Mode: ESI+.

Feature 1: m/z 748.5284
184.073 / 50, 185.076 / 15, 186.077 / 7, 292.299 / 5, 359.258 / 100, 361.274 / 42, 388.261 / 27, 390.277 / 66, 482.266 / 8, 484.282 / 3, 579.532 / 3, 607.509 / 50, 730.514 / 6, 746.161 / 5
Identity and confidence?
Composition C43H75NO7P+; not identified further. (p = 1.00). It comes off at 378 s.

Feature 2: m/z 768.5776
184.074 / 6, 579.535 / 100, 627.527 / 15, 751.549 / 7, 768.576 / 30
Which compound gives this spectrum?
Ion C40H83NO10P+, likely [M+NH4]+ of C40H79O10P; structure open. Class: Glycerophospholipids. (p = 0.99). It comes off at 380 s.

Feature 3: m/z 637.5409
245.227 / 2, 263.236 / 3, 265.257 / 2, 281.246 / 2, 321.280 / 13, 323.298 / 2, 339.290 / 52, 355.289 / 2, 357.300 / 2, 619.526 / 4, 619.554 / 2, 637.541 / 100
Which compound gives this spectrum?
Ion C39H73O6+, likely [M+H]+ of C39H72O6; structure open. (p = 0.91). It comes off at 384 s.
Structure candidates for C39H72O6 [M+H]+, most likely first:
- CCCCCCCCC1OC1CCCCCCCC(=O)OCCCOC(=O)CCCCCCCC1OC1CCCCCCCC 0.25
- CCCCCCCCC1OC1CCCCCCCC(=O)OCC(C)OC(=O)CCCCCCCC1OC1CCCCCCCC 0.24
- CCCCCCC(O)CC=CCCCCCCCC(=O)OCCCOC(=O)CCCCCCCC=CCC(O)CCCCCC 0.06
- CCCCCCC(O)CC=CCCCCCCCC(=O)OCC(C)OC(=O)CCCCCCCC=CCC(O)CCCCCC 0.05
- CCCCCC1CCC(CCCCCCCCC(=O)OCC(C)OC(=O)CCCCCCCCC2CCC(CCCCC)O2)O1 0.04
- something else 0.36

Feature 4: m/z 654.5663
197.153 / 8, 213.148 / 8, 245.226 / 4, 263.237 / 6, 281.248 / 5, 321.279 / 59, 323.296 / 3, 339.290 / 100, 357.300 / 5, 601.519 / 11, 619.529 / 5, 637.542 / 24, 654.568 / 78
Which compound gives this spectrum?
Ion C39H76NO6+, likely [M+NH4]+ of C39H72O6; structure open. (p = 0.99). It comes off at 384 s.
Structure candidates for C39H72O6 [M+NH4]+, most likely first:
- CCCCCCCCC1OC1CCCCCCCC(=O)OCC(C)OC(=O)CCCCCCCC1OC1CCCCCCCC 0.21
- CCCCCCCCC1OC1CCCCCCCC(=O)OCCCOC(=O)CCCCCCCC1OC1CCCCCCCC 0.18
- CCCCCCC(O)CC=CCCCCCCCC(=O)OCCCOC(=O)CCCCCCCC=CCC(O)CCCCCC 0.05
- something else 0.56

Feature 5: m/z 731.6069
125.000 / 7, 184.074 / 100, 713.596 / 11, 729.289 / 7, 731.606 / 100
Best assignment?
Level 3: SM 36:1;O2 | C41H83N2O6P | [M+H]+. It comes off at 385 s.

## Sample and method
Species: Homo sapiens
Study design: Lipidomics of subcutaneous white adipose tissue biopsies from patients carrying different hormone-sensitive lipase (HSL) variants. The design compares wild type, heterozygous and knockout HSL carriers.
Sample: material: white subcutaneous adipose tissue; method: QTOF positive mode
Data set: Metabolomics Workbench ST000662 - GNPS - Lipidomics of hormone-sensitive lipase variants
